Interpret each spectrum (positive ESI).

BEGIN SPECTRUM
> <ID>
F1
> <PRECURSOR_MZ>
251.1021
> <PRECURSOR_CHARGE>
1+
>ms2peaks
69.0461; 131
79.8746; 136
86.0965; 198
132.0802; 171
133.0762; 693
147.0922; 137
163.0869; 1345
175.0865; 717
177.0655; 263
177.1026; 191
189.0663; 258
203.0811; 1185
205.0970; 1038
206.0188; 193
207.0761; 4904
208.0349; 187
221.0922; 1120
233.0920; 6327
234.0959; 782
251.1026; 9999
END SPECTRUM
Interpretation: Composition C12H15N2O4+; not identified further. Elutes at 97 s.
Annotated peaks: 133.0762: C8H9N2+; 163.0869: C9H11N2O+; 175.0865: C10H11N2O+; 177.0655: C9H9N2O2+; 189.0663: C10H9N2O2+; 203.0811: C11H11N2O2+; 205.0970: C11H13N2O2+; 207.0761: C10H11N2O3+; 221.0922: C11H13N2O3+; 233.0920: C12H13N2O3+; 251.1026: precursor

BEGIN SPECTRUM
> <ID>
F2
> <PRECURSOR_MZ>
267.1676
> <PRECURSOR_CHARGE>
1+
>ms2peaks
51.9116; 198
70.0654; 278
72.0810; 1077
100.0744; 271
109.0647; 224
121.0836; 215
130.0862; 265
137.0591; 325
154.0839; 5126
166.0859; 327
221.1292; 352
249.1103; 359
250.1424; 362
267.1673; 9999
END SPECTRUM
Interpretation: Likely formula C12H24N2O3 ([M+Na]+, ion C12H24N2NaO3+). Class: Carboxylic acids and derivatives. Elutes at 97 s.
Annotated peaks: 70.0654: C4H8N+; 72.0810: C4H10N+; 109.0647: C7H9O+; 130.0862: C6H12NO2+; 137.0591: C8H9O2+; 154.0839: C6H13NNaO2+; 166.0859: C9H12NO2+; 267.1673: precursor
Possible structures for C12H24N2O3 [M+Na]+ (probability): Leucylleucine, CC(C)CC(N)C(=O)NC(CC(C)C)C(=O)O: 23%; H-Ile-Leu-OH, CCC(C)C(N)C(=O)NC(CC(C)C)C(=O)O: 7%; Isoleucylisoleucine, CCC(C)C(N)C(=O)NC(C(=O)O)C(C)CC: 6%; H-Leu-Ile-OH, CCC(C)C(NC(=O)C(N)CC(C)C)C(=O)O: 4%; not listed: 60%

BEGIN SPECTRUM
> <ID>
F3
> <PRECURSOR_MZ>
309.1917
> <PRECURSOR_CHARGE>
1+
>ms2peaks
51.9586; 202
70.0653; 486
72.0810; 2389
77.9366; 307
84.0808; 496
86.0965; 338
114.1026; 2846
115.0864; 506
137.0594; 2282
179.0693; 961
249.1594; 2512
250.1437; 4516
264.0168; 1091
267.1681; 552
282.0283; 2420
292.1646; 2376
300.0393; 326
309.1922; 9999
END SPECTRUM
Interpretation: Likely formula C15H24N4O3 ([M+H]+, ion C15H25N4O3+). Elutes at 97 s.
Annotated peaks: 70.0653: C4H8N+; 72.0810: C4H10N+; 84.0808: C5H10N+; 86.0965: C5H12N+; 114.1026: C5H12N3+; 115.0864: C5H11N2O+; 137.0594: C8H9O2+; 249.1594: C14H21N2O2+; 250.1437: C14H20NO3+; 292.1646: C15H22N3O3+; 309.1922: precursor
Possible structures for C15H24N4O3 [M+H]+ (probability): COc1cc(CCC(=O)NCCCCNC(=N)N)ccc1O (in silico): 13%; COc1ccc(CCC(=O)NCCCCNC(=N)N)cc1O (in silico): 7%; not listed: 80%

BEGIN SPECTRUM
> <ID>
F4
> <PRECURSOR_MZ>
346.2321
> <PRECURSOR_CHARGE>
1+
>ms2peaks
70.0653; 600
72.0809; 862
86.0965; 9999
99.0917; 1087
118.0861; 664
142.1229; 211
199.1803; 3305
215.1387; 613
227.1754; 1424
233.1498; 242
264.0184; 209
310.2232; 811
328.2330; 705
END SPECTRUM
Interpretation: Likely formula C16H31N3O5 ([M+H]+, ion C16H32N3O5+). Class: Polypeptides. Elutes at 98 s.
Annotated peaks: 70.0653: C4H8N+; 72.0809: C4H10N+; 86.0965: C5H12N+; 99.0917: C5H11N2+; 118.0861: C5H12NO2+; 199.1803: C11H23N2O+; 215.1387: C10H19N2O3+; 227.1754: C12H23N2O2+

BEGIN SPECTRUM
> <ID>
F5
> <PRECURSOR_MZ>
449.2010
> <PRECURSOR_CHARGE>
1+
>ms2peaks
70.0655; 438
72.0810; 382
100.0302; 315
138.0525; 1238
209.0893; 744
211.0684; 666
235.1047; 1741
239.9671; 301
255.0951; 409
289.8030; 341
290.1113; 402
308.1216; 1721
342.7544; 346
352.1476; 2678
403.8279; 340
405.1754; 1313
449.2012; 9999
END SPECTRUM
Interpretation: Likely formula C19H30N4O7 ([M+Na]+, ion C19H30N4NaO7+). Class: Polypeptides. Elutes at 99 s.
Annotated peaks: 70.0655: C4H8N+; 72.0810: C4H10N+; 138.0525: C5H9NNaO2+; 209.0893: C8H14N2NaO3+; 211.0684: C7H12N2NaO4+; 235.1047: C10H16N2NaO3+; 255.0951: C9H16N2NaO5+; 290.1113: C12H17N3NaO4+; 308.1216: C12H19N3NaO5+; 352.1476: C14H23N3NaO6+; 449.2012: precursor

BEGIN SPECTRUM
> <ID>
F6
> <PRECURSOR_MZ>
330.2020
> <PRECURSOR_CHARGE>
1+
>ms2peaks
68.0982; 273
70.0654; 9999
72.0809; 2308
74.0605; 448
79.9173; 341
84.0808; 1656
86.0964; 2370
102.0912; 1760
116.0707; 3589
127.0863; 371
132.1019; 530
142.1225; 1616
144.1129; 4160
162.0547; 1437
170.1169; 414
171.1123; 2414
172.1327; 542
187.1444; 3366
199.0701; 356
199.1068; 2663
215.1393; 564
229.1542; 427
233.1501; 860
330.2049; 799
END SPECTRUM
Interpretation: Likely formula C15H27N3O5 ([M+H]+, ion C15H28N3O5+). Class: Carboxylic acids and derivatives. Elutes at 110 s.
Annotated peaks: 70.0654: C4H8N+; 72.0809: C4H10N+; 74.0605: C3H8NO+; 84.0808: C5H10N+; 86.0964: C5H12N+; 102.0912: C5H12NO+; 116.0707: C5H10NO2+; 132.1019: C6H14NO2+; 142.1225: C8H16NO+; 144.1129: C6H14N3O+; 162.0547: C9H8NO2+; 170.1169: C9H16NO2+; 171.1123: C8H15N2O2+; 172.1327: C9H18NO2+; 187.1444: C9H19N2O2+; 199.1068: C9H15N2O3+; 215.1393: C10H19N2O3+; 229.1542: C11H21N2O3+; 233.1501: C10H21N2O4+; 330.2049: precursor

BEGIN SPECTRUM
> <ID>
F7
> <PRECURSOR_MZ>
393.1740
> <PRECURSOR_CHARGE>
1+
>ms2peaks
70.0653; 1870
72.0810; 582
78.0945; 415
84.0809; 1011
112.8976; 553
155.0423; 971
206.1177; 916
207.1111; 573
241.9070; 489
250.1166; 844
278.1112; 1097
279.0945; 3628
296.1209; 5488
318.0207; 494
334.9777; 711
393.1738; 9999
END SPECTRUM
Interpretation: Likely formula C16H26N4O6 ([M+Na]+, ion C16H26N4NaO6+). Elutes at 111 s.
Annotated peaks: 70.0653: C4H8N+; 72.0810: C4H10N+; 84.0809: C5H10N+; 155.0423: C4H8N2NaO3+; 206.1177: C12H16NO2+; 207.1111: C9H16N2NaO2+; 250.1166: C10H17N3NaO3+; 278.1112: C11H17N3NaO4+; 279.0945: C11H16N2NaO5+; 296.1209: C11H19N3NaO5+; 393.1738: precursor

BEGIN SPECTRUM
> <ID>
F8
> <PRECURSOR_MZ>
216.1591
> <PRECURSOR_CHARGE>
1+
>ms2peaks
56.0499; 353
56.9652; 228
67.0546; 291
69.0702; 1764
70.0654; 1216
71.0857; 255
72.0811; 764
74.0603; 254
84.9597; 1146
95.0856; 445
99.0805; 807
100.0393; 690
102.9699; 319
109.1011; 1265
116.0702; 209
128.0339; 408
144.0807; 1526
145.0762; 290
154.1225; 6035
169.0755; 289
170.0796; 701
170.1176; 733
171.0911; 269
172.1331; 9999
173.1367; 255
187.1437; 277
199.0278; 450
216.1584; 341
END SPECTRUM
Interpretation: Likely formula C11H21NO3 ([M+H]+, ion C11H22NO3+). Elutes at 111 s.
Annotated peaks: 69.0702: C5H9+; 70.0654: C4H8N+; 72.0811: C4H10N+; 95.0856: C7H11+; 99.0805: C6H11O+; 100.0393: C4H6NO2+; 109.1011: C8H13+; 154.1225: C9H16NO+; 170.1176: C9H16NO2+; 172.1331: C9H18NO2+; 216.1584: precursor

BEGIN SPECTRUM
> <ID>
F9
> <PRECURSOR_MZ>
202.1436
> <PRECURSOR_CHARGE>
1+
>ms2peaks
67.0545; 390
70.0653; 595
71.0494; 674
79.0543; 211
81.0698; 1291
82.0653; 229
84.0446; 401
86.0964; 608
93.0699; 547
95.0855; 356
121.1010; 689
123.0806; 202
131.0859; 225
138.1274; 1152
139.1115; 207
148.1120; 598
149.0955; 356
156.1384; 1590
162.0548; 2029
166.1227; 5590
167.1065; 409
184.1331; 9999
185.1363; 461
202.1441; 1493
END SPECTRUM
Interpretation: Likely formula C10H19NO3 ([M+H]+, ion C10H20NO3+). Elutes at 112 s.
Annotated peaks: 70.0653: C4H8N+; 71.0494: C4H7O+; 81.0698: C6H9+; 84.0446: C4H6NO+; 86.0964: C5H12N+; 93.0699: C7H9+; 121.1010: C9H13+; 138.1274: C9H16N+; 148.1120: C10H14N+; 156.1384: C9H18NO+; 166.1227: C10H16NO+; 167.1065: C10H15O2+; 184.1331: C10H18NO2+; 202.1441: precursor
Possible structures for C10H19NO3 [M+H]+ (probability): 10-amino-9-oxodecanoic acid, NCC(=O)CCCCCCCC(=O)O: 10%; not listed: 90%

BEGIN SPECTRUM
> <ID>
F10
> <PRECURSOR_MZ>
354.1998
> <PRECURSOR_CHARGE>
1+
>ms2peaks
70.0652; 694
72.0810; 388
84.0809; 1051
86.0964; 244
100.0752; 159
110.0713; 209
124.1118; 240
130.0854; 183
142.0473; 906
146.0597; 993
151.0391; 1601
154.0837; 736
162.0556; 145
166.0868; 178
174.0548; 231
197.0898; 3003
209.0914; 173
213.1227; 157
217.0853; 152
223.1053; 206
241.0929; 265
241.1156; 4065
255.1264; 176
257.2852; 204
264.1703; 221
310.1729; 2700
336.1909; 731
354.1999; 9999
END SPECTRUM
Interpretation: Likely formula C15H29N3O5 ([M+Na]+, ion C15H29N3NaO5+). Elutes at 118 s.
Annotated peaks: 70.0652: C4H8N+; 72.0810: C4H10N+; 84.0809: C5H10N+; 86.0964: C5H12N+; 110.0713: C5H8N3+; 124.1118: C8H14N+; 130.0854: C6H12NO2+; 142.0473: C4H9NNaO3+; 146.0597: C9H8NO+; 151.0391: C8H7O3+; 154.0837: C6H13NNaO2+; 166.0868: C9H12NO2+; 174.0548: C10H8NO2+; 197.0898: C7H14N2NaO3+; 223.1053: C9H16N2NaO3+; 241.1156: C9H18N2NaO4+; 264.1703: C14H22N3O2+; 310.1729: C13H25N3NaO4+; 354.1999: precursor
Possible structures for C15H29N3O5 [M+Na]+ (probability): Thr-Val-Leu, CC(C)CC(NC(=O)C(NC(=O)C(N)C(C)O)C(C)C)C(=O)O: 7%; Thr-Val-Ile, CCC(C)C(NC(=O)C(NC(=O)C(N)C(C)O)C(C)C)C(=O)O: 4%; not listed: 89%

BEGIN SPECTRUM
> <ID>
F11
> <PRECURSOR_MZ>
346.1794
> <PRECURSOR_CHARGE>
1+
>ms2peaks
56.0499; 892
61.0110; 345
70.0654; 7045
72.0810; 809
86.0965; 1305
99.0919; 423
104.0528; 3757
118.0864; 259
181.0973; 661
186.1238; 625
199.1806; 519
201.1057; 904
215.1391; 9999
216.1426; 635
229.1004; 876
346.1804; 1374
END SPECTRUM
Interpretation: Likely formula C15H27N3O4S ([M+H]+, ion C15H28N3O4S+). Elutes at 120 s.
Annotated peaks: 56.0499: C3H6N+; 70.0654: C4H8N+; 72.0810: C4H10N+; 86.0965: C5H12N+; 99.0919: C5H11N2+; 104.0528: C4H10NS+; 181.0973: C9H13N2O2+; 186.1238: C8H16N3O2+; 199.1806: C11H23N2O+; 201.1057: C9H17N2OS+; 215.1391: C10H19N2O3+; 229.1004: C10H17N2O2S+; 346.1804: precursor
Possible structures for C15H27N3O4S [M+H]+ (probability): Met-Pro-Val, CSCCC(N)C(=O)N1CCCC1C(=O)NC(C(=O)O)C(C)C: 32%; not listed: 68%

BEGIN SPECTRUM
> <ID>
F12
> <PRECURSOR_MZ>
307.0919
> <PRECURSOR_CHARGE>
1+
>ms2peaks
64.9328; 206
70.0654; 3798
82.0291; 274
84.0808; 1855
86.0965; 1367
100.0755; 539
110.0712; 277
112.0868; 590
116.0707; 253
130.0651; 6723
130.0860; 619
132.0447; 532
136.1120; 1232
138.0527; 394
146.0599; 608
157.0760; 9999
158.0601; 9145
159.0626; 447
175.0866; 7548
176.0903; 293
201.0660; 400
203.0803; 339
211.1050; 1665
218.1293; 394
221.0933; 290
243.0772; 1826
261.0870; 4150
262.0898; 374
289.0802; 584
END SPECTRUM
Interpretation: Likely formula C14H14N2O6 ([M+H]+, ion C14H15N2O6+). Elutes at 122 s.
Annotated peaks: 70.0654: C4H8N+; 84.0808: C5H10N+; 100.0755: C5H10NO+; 130.0651: C9H8N+; 132.0447: C8H6NO+; 146.0599: C9H8NO+; 157.0760: C10H9N2+; 158.0601: C10H8NO+; 175.0866: C10H11N2O+; 243.0772: C13H11N2O3+; 261.0870: C13H13N2O4+

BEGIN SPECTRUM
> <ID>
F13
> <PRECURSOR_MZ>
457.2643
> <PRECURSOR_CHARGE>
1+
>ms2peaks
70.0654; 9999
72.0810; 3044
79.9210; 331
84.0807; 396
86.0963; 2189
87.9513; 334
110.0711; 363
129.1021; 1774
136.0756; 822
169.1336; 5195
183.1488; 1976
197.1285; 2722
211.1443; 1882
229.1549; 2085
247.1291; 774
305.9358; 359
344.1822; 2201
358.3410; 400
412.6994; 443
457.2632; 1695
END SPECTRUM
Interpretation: Likely formula C21H36N4O7 ([M+H]+, ion C21H37N4O7+). Class: Polypeptides. Elutes at 124 s.
Annotated peaks: 70.0654: C4H8N+; 72.0810: C4H10N+; 86.0963: C5H12N+; 129.1021: C6H13N2O+; 136.0756: C8H10NO+; 169.1336: C9H17N2O+; 183.1488: C10H19N2O+; 197.1285: C10H17N2O2+; 211.1443: C11H19N2O2+; 229.1549: C11H21N2O3+; 247.1291: C10H19N2O5+; 344.1822: C15H26N3O6+; 457.2632: precursor

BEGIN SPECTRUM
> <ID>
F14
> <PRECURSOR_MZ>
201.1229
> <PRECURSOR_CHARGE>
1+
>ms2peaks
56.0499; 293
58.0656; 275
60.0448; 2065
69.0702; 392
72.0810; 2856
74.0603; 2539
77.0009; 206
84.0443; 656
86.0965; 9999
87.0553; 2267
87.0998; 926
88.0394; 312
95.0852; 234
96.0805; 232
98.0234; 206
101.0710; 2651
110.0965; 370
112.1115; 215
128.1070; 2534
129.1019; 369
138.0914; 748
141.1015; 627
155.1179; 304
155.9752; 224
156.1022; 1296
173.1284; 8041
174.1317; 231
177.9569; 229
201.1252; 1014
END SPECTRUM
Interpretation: Composition C9H17N2O3+; not identified further. Elutes at 127 s.
Annotated peaks: 60.0448: C2H6NO+; 72.0810: C4H10N+; 74.0603: C3H8NO+; 84.0443: C4H6NO+; 86.0965: C5H12N+; 87.0553: C3H7N2O+; 101.0710: C4H9N2O+; 128.1070: C7H14NO+; 138.0914: C8H12NO+; 141.1015: C7H13N2O+; 156.1022: C8H14NO2+; 173.1284: C8H17N2O2+; 201.1252: precursor

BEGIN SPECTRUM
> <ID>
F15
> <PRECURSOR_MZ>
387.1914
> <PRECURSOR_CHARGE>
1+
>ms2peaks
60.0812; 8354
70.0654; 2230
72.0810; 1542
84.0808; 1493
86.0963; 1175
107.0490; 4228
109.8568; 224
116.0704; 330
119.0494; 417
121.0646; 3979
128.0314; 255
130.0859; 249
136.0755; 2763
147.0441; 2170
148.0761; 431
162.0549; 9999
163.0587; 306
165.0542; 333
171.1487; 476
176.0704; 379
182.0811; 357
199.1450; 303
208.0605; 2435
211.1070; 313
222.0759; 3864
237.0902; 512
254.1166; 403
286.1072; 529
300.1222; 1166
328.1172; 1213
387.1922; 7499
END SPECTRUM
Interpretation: Likely formula C21H27N2O5 ([M]+, ion C21H27N2O5+). Elutes at 130 s.
Annotated peaks: 60.0812: C3H10N+; 70.0654: C4H8N+; 72.0810: C4H10N+; 84.0808: C5H10N+; 86.0963: C5H12N+; 107.0490: C7H7O+; 119.0494: C8H7O+; 121.0646: C8H9O+; 136.0755: C8H10NO+; 147.0441: C9H7O2+; 148.0761: C9H10NO+; 162.0549: C9H8NO2+; 171.1487: C9H19N2O+; 208.0605: C10H10NO4+; 222.0759: C11H12NO4+; 237.0902: C16H13O2+; 254.1166: C16H16NO2+; 286.1072: C16H16NO4+; 300.1222: C17H18NO4+; 328.1172: C18H18NO5+; 387.1922: precursor
Possible structures for C21H27N2O5 [M]+ (probability): C[N+](C)(C)C(Cc1ccc(O)cc1)C(=O)NC(Cc1ccc(O)cc1)C(=O)O (in silico): 22%; not listed: 78%

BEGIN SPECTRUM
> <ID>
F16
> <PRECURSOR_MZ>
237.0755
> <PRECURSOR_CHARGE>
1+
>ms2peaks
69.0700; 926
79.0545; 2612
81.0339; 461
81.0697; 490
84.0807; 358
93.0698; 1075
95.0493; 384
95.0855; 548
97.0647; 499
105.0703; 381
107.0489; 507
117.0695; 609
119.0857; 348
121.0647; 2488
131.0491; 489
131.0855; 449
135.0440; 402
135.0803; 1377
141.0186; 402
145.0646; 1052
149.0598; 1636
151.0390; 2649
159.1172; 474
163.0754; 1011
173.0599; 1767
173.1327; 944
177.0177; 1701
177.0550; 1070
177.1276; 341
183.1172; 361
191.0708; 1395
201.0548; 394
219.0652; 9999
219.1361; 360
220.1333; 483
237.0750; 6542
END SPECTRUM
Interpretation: Likely formula C12H12O5 ([M+H]+, ion C12H13O5+). Elutes at 131 s.
Annotated peaks: 69.0700: C5H9+; 79.0545: C6H7+; 81.0339: C5H5O+; 81.0697: C6H9+; 93.0698: C7H9+; 97.0647: C6H9O+; 107.0489: C7H7O+; 117.0695: C9H9+; 121.0647: C8H9O+; 131.0491: C9H7O+; 131.0855: C10H11+; 135.0440: C8H7O2+; 135.0803: C9H11O+; 141.0186: C6H5O4+; 145.0646: C10H9O+; 149.0598: C9H9O2+; 151.0390: C8H7O3+; 163.0754: C10H11O2+; 173.0599: C11H9O2+; 177.0177: C9H5O4+; 177.0550: C10H9O3+; 191.0708: C11H11O3+; 219.0652: C12H11O4+; 237.0750: precursor

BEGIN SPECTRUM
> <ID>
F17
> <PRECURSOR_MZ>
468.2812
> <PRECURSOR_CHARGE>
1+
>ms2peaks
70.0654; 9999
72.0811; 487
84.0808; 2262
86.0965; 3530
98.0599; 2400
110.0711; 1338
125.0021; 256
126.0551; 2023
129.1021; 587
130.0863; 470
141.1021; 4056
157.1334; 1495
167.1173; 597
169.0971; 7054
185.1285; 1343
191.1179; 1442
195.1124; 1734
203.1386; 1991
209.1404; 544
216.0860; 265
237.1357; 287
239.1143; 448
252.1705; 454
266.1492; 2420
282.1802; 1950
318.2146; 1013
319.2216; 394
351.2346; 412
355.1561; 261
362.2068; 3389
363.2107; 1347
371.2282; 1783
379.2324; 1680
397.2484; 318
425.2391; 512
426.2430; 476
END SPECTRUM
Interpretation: Likely formula C22H37N5O6 ([M+H]+, ion C22H38N5O6+). Class: Polypeptides. Elutes at 132 s.
Annotated peaks: 70.0654: C4H8N+; 72.0811: C4H10N+; 84.0808: C5H10N+; 86.0965: C5H12N+; 98.0599: C5H8NO+; 110.0711: C5H8N3+; 126.0551: C6H8NO2+; 129.1021: C6H13N2O+; 130.0863: C6H12NO2+; 141.1021: C7H13N2O+; 157.1334: C8H17N2O+; 167.1173: C9H15N2O+; 169.0971: C8H13N2O2+; 185.1285: C9H17N2O2+; 191.1179: C11H15N2O+; 195.1124: C10H15N2O2+; 203.1386: C9H19N2O3+; 209.1404: C10H17N4O+; 239.1143: C10H15N4O3+; 252.1705: C13H22N3O2+; 266.1492: C13H20N3O3+; 282.1802: C14H24N3O3+; 362.2068: C19H28N3O4+; 371.2282: C17H31N4O5+; 379.2324: C19H31N4O4+; 425.2391: C20H33N4O6+

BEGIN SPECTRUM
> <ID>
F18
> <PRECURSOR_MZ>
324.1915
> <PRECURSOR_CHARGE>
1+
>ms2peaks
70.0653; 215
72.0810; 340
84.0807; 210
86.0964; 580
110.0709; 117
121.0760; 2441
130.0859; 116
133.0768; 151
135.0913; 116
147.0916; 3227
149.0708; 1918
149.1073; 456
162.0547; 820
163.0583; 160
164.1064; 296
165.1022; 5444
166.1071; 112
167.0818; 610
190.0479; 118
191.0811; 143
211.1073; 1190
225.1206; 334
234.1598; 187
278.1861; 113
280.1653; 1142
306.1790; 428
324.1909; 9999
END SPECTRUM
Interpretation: Composition C16H26N3O4+; not identified further. Class: Carboxylic acids and derivatives. Elutes at 132 s.
Annotated peaks: 72.0810: C4H10N+; 86.0964: C5H12N+; 121.0760: C7H9N2+; 147.0916: C9H11N2+; 149.0708: C8H9N2O+; 149.1073: C9H13N2+; 162.0547: C9H8NO2+; 164.1064: C10H14NO+; 165.1022: C9H13N2O+; 167.0818: C8H11N2O2+; 211.1073: C10H15N2O3+; 280.1653: C14H22N3O3+; 324.1909: precursor

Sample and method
Organism: Homo sapiens
Acquired on: Q Exactive
Preparation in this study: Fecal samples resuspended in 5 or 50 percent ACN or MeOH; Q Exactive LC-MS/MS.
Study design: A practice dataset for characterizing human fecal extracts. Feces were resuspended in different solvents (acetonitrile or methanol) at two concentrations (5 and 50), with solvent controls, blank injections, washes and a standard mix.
Extract: 5% acetonitrile
Material: feces
Study: Fecal characterization test dataset
Repository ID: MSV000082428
